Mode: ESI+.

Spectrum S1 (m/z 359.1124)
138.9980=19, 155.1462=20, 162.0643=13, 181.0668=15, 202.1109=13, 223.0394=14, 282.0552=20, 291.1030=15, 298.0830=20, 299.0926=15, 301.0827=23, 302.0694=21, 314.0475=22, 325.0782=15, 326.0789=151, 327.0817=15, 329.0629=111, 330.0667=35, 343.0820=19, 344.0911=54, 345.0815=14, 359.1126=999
C19H19O7+; most likely C19H18O7 as [M+H]+. No structure assigned. Confidence 0.90. Retention time: 4.1 min.
Annotated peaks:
- 359.1126 C19H19O7+ (precursor)
- 343.0820 C18H15O7+ loss of CH4
- 329.0629 C17H13O7+ loss of C2H6
- 299.0926 C17H15O5+ loss of C2H4O2
Ranked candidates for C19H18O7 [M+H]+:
- 0.07 COc1ccc(-c2cc(=O)c3c(OC)cc(O)c(OC)c3o2)c(OC)c1
- 0.04 2-(4-hydroxy-3-methoxyphenyl)-3,6,7-trimethoxychromen-4-one, COc1cc(-c2oc3cc(OC)c(OC)cc3c(=O)c2OC)ccc1O
- 0.89 other

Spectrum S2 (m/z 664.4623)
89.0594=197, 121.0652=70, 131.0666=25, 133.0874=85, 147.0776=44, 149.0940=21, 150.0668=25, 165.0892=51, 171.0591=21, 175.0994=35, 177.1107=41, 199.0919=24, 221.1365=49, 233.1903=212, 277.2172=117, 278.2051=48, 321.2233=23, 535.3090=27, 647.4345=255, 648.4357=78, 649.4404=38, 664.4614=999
Composition C34H66NO11+; not identified further. Confidence 0.99. Retention time: 7.5 min.
Annotated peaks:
- 664.4614 C34H66NO11+ (precursor)
- 647.4345 C34H63O11+ loss of NH3
- 535.3090 C26H47O11+
- 321.2233 C16H33O6+
- 277.2172 C18H29O2+
- 233.1903 C16H25O+
- 221.1365 C10H21O5+
- 177.1107 C8H17O4+
- 165.0892 C10H13O2+
- 149.0940 C10H13O+
- 121.0652 C8H9O+
- 89.0594 C4H9O2+

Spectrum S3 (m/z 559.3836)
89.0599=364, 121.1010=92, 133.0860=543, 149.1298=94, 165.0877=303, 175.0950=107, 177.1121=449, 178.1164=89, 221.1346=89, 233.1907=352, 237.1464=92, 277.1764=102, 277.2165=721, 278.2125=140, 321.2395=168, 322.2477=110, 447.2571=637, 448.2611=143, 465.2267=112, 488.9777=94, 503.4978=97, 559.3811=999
C30H55O9+; most likely C30H54O9 as [M+H]+. No structure assigned. Confidence 0.92. Retention time: 7.7 min.
Annotated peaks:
- 559.3811 C30H55O9+ (precursor)
- 447.2571 C22H39O9+
- 321.2395 C20H33O3+
- 277.2165 C18H29O2+
- 277.1764 C17H25O3+
- 237.1464 C14H21O3+
- 233.1907 C16H25O+
- 177.1121 C8H17O4+
- 175.0950 C8H15O4+
- 133.0860 C6H13O3+
- 121.1010 C9H13+
- 89.0599 C4H9O2+
Ranked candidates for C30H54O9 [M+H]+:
- 0.46 Anapoe-X-114, CC(C)(C)CC(C)(C)c1ccc(OCCOCCOCCOCCOCCOCCOCCOCCO)cc1
- 0.54 other

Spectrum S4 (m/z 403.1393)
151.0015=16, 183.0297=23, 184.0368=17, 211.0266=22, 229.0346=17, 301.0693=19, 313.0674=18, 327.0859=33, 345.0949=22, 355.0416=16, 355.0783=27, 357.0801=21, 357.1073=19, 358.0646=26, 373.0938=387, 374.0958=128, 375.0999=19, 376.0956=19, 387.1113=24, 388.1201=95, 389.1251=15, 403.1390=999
C21H23O8+; most likely C21H22O8 as [M+H]+. No structure assigned. Likely class: Flavonoids. Confidence 0.98. Retention time: 5.2 min.
Annotated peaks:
- 403.1390 C21H23O8+ (precursor)
- 373.0938 C19H17O8+ loss of C2H6
- 355.0783 C19H15O7+ loss of C2H8O
- 345.0949 C18H17O7+ loss of C3H6O
- 327.0859 C18H15O6+ loss of C3H8O2
- 313.0674 C17H13O6+ loss of C4H10O2
- 301.0693 C16H13O6+
- 229.0346 C9H9O7+
- 183.0297 C8H7O5+
Ranked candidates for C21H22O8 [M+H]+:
- 0.25 Nobiletin, COc1ccc(-c2cc(=O)c3c(OC)c(OC)c(OC)c(OC)c3o2)cc1OC
- 0.09 COc1ccc(OC)c(-c2cc(=O)c3c(OC)c(OC)c(OC)c(OC)c3o2)c1
- 0.03 Hexamethylquercetagetin, COc1ccc(-c2oc3cc(OC)c(OC)c(OC)c3c(=O)c2OC)cc1OC
- 0.63 other

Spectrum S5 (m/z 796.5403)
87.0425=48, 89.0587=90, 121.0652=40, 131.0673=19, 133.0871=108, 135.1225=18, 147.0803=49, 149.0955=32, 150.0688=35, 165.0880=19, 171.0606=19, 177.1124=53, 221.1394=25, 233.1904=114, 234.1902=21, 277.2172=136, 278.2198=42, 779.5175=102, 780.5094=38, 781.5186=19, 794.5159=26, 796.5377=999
Composition C40H78NO14+; not identified further. Confidence 0.96. Retention time: 7.6 min.
Annotated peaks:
- 796.5377 C40H78NO14+ (precursor)
- 780.5094 C39H74NO14+ loss of CH4
- 779.5175 C40H75O14+ loss of NH3
- 277.2172 C18H29O2+
- 233.1904 C16H25O+
- 177.1124 C8H17O4+
- 149.0955 C10H13O+
- 147.0803 C10H11O+
- 121.0652 C8H9O+
- 89.0587 C4H9O2+
- 87.0425 C4H7O2+

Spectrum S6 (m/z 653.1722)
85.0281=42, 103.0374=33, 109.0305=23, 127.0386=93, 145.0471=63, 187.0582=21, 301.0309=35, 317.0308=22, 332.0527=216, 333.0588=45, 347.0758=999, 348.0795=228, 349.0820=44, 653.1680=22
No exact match. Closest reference: Limocitrin 3-O-sophoroside, COc1cc(-c2oc3c(OC)c(O)cc(O)c3c(=O)c2OC2OC(CO)C(O)C(O)C2OC2OC(CO)C(O)C(O)C2O)ccc1O ([M+H]+ 671.1818), shifted by -18.0106 (-H2O). That gives C29H33O17+. The link is tentative. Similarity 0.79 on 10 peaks. Retention time: 3.0 min.
Annotated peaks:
- 653.1680 C29H33O17+ (precursor)
- 347.0758 C17H15O8+
- 301.0309 C15H9O7+
- 127.0386 C6H7O3+
- 85.0281 C4H5O2+

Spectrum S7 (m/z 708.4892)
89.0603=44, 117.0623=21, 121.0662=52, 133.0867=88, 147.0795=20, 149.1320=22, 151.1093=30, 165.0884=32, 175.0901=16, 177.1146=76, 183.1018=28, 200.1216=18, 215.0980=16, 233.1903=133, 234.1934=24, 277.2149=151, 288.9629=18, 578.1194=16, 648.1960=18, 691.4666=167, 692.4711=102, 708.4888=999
Composition C36H70NO12+; not identified further. Confidence 0.98. Retention time: 8.1 min.
Annotated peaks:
- 708.4888 C36H70NO12+ (precursor)
- 691.4666 C36H67O12+ loss of NH3
- 277.2149 C18H29O2+
- 233.1903 C16H25O+
- 183.1018 C10H15O3+
- 149.1320 C11H17+
- 147.0795 C10H11O+
- 133.0867 C6H13O3+
- 89.0603 C4H9O2+

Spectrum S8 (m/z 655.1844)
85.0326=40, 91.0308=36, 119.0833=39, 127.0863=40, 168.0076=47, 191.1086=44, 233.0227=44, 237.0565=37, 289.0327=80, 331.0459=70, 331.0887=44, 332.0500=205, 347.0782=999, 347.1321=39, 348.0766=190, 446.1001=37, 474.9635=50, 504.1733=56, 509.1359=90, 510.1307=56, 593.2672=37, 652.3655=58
Composition C29H35O17+; not identified further. Likely class: Flavonoids. Confidence 1.00. Retention time: 2.7 min.
Annotated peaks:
- 331.0887 C10H19O12+
- 331.0459 C16H11O8+
- 289.0327 C14H9O7+

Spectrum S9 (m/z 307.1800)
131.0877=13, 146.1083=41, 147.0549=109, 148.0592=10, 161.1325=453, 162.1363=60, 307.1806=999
Neutral formula C20H22N2O ([M+H]+); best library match Fenazaquin, SMILES CC(C)(C)c1ccc(CCOc2ncnc3ccccc23)cc1. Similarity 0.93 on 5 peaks. Retention time: 8.3 min.
Annotated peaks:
- 307.1806 C20H23N2O+ (precursor)
- 161.1325 C12H17+
- 147.0549 C8H7N2O+

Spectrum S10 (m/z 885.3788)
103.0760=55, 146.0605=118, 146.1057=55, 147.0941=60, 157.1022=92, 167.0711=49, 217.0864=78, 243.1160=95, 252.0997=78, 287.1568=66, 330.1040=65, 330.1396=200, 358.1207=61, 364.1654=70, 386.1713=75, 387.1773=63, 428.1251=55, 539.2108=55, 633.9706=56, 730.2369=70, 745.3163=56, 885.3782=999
No confident match or formula. Retention time: 3.5 min.

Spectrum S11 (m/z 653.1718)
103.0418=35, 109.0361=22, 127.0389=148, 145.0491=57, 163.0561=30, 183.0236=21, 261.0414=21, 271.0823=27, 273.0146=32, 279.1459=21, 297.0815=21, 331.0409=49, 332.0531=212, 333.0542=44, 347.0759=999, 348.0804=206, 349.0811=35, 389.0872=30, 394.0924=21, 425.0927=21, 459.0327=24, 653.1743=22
C29H33O17+; most likely C29H32O17 as [M+H]+. No structure assigned. Confidence 0.96. Retention time: 3.0 min.
Annotated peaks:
- 653.1743 C29H33O17+ (precursor)
- 347.0759 C17H15O8+
- 145.0491 C6H9O4+
- 127.0389 C6H7O3+
Ranked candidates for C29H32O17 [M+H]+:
- 0.29 COc1cc(-c2oc3c(OC)c(O)cc(O)c3c(=O)c2OC2OC(COC(=O)CC(C)(O)CC(=O)O)C(O)C(O)C2O)ccc1O
- 0.07 COc1cc(-c2oc3cc(O)c(OC)c(O)c3c(=O)c2OC2OC(COC(=O)CC(C)(O)CC(=O)O)C(O)C(O)C2O)ccc1O (in silico)
- 0.64 other

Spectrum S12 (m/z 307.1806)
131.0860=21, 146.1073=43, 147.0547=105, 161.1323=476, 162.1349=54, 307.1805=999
[M+H]+, C20H22N2O, CC(C)(C)c1ccc(CCOc2ncnc3ccccc23)cc1, Fenazaquin [level 2]. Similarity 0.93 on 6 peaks. Retention time: 8.2 min.
Annotated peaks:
- 307.1805 C20H23N2O+ (precursor)
- 161.1323 C12H17+
- 147.0547 C8H7N2O+
- 131.0860 C10H11+

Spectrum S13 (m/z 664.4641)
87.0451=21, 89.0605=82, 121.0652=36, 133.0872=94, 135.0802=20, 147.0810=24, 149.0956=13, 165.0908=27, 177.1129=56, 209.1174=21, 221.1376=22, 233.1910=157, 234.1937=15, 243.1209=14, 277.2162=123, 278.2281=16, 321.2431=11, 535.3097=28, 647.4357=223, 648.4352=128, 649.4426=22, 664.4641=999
Composition C34H66NO11+; not identified further. Likely class: Benzene and substituted derivatives. Confidence 0.99. Retention time: 7.5 min.
Annotated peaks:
- 664.4641 C34H66NO11+ (precursor)
- 648.4352 C33H62NO11+ loss of CH4
- 647.4357 C34H63O11+ loss of NH3
- 535.3097 C26H47O11+
- 321.2431 C20H33O3+
- 277.2162 C18H29O2+
- 243.1209 C12H19O5+
- 233.1910 C16H25O+
- 221.1376 C10H21O5+
- 209.1174 C12H17O3+
- 177.1129 C8H17O4+
- 165.0908 C10H13O2+
- 149.0956 C10H13O+
- 147.0810 C10H11O+
- 135.0802 C9H11O+
- 121.0652 C8H9O+
- 89.0605 C4H9O2+
- 87.0451 C4H7O2+

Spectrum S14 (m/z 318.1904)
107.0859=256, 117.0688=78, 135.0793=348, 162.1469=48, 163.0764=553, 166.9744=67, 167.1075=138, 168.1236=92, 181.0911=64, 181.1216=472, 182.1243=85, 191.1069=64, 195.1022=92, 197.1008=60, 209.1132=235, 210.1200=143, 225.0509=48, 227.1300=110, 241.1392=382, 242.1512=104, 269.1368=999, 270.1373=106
C15H28NO6+; most likely C15H24O6 as [M+NH4]+. No structure assigned. Confidence 0.94. Retention time: 5.8 min.
Annotated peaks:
- 269.1368 C14H21O5+ loss of CH7NO
- 197.1008 C7H17O6+
- 191.1069 C12H15O2+
- 181.1216 C11H17O2+
- 167.1075 C10H15O2+
- 162.1469 C8H20NO2+
- 135.0793 C9H11O+
- 117.0688 C9H9+
- 107.0859 C8H11+

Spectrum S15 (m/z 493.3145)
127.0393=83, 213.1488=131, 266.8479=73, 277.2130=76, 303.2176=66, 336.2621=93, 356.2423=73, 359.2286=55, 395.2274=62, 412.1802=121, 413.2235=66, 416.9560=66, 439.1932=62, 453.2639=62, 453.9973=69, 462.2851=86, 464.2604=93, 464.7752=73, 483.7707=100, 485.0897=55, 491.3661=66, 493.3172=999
Unknown. Retention time: 7.2 min.

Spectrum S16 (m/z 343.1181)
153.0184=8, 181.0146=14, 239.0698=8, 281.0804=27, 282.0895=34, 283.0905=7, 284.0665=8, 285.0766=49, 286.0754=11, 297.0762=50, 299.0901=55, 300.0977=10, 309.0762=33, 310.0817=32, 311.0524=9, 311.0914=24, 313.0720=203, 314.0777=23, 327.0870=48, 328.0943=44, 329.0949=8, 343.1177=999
[M+H]+ of Scutellarein tetramethyl ether (C19H18O6); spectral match. COc1ccc(-c2cc(=O)c3c(OC)c(OC)c(OC)cc3o2)cc1. Retention time: 5.3 min.
Annotated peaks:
- 343.1177 C19H19O6+ (precursor)
- 327.0870 C18H15O6+ loss of CH4
- 313.0720 C17H13O6+ loss of C2H6
- 311.0914 C18H15O5+ loss of CH4O
- 309.0762 C18H13O5+ loss of CH6O
- 299.0901 C17H15O5+ loss of C2H4O
- 297.0762 C17H13O5+ loss of C2H6O
- 285.0766 C16H13O5+ loss of C3H6O
- 281.0804 C17H13O4+ loss of C2H6O2
- 239.0698 C15H11O3+
- 153.0184 C7H5O4+

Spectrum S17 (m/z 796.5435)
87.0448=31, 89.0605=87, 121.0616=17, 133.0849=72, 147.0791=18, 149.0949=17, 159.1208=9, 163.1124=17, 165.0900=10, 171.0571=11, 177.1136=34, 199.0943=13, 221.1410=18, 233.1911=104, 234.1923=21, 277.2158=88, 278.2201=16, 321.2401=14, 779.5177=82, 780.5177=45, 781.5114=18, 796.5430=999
Composition C40H78NO14+; not identified further. Confidence 0.96. Retention time: 7.6 min.
Annotated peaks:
- 796.5430 C40H78NO14+ (precursor)
- 779.5177 C40H75O14+ loss of NH3
- 321.2401 C20H33O3+
- 277.2158 C18H29O2+
- 233.1911 C16H25O+
- 199.0943 C10H15O4+
- 165.0900 C10H13O2+
- 163.1124 C11H15O+
- 149.0949 C10H13O+
- 147.0791 C10H11O+
- 133.0849 C6H13O3+
- 89.0605 C4H9O2+
- 87.0448 C4H7O2+

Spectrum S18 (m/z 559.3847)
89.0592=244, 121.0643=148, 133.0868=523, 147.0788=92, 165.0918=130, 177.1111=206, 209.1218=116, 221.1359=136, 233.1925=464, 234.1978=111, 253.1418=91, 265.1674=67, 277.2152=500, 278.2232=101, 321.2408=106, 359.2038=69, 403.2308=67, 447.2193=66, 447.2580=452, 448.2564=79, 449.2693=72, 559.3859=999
C30H55O9+; most likely C30H54O9 as [M+H]+. No structure assigned. Confidence 0.94. Retention time: 7.6 min.
Annotated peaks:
- 559.3859 C30H55O9+ (precursor)
- 449.2693 C22H41O9+
- 447.2580 C22H39O9+
- 403.2308 C20H35O8+
- 359.2038 C18H31O7+
- 321.2408 C20H33O3+
- 277.2152 C18H29O2+
- 253.1418 C14H21O4+
- 221.1359 C10H21O5+
- 177.1111 C8H17O4+
- 165.0918 C10H13O2+
- 147.0788 C10H11O+
- 133.0868 C6H13O3+
- 121.0643 C8H9O+
- 89.0592 C4H9O2+
Ranked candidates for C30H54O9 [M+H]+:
- 0.46 Anapoe-X-114, CC(C)(C)CC(C)(C)c1ccc(OCCOCCOCCOCCOCCOCCOCCOCCO)cc1
- 0.54 other

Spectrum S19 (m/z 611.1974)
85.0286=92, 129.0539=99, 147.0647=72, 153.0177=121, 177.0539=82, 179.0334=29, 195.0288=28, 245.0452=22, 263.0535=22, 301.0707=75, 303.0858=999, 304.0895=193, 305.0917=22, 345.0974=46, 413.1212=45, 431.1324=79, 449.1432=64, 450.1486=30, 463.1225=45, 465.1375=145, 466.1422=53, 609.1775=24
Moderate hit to Hesperidin, COc1ccc(C2CC(=O)c3c(O)cc(OC4OC(COC5OC(C)C(O)C(O)C5O)C(O)C(O)C4O)cc3O2)cc1O; C28H34O15 as [M+H]+. The formula is firmer than the structure. Could also be 7-[(2-O-alpha-L-Rhamnopyranosyl-beta-D-glucopyranosyl)oxy]-4',5-dihydroxy-3'-methoxyflavanone (COc1cc(C2CC(=O)c3c(O)cc(OC4OC(CO)C(O)C(O)C4OC4OC(C)C(O)C(O)C4O)cc3O2)ccc1O). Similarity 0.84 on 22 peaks. Retention time: 2.8 min.
Annotated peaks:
- 465.1375 C22H25O11+
- 449.1432 C22H25O10+
- 431.1324 C22H23O9+
- 413.1212 C22H21O8+
- 345.0974 C18H17O7+
- 303.0858 C16H15O6+
- 263.0535 C13H11O6+
- 245.0452 C13H9O5+
- 195.0288 C9H7O5+
- 179.0334 C9H7O4+
- 177.0539 C10H9O3+
- 153.0177 C7H5O4+
- 147.0647 C6H11O4+
- 129.0539 C6H9O3+
- 85.0286 C4H5O2+

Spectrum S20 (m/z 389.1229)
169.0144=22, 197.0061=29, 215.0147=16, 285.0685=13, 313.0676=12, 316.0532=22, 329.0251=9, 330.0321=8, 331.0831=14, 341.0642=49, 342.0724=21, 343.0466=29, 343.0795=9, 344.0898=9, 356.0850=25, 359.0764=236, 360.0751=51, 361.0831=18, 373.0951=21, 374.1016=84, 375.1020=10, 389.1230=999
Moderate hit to 5-Demethylnobiletin, COc1ccc(-c2cc(=O)c3c(O)c(OC)c(OC)c(OC)c3o2)cc1OC; C20H20O8 as [M+H]+. The formula is firmer than the structure. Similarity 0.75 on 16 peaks. Retention time: 6.1 min.
Annotated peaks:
- 389.1230 C20H21O8+ (precursor)
- 359.0764 C18H15O8+ loss of C2H6
- 343.0795 C18H15O7+ loss of C2H6O
- 341.0642 C18H13O7+ loss of C2H8O
- 331.0831 C17H15O7+ loss of C3H6O
- 313.0676 C17H13O6+ loss of C3H8O2
- 197.0061 C8H5O6+

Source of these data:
Species: Citrus sinensis
MS platform: maXis 4G
Run details: material: leaf; extract: ethanol (100%)
Title: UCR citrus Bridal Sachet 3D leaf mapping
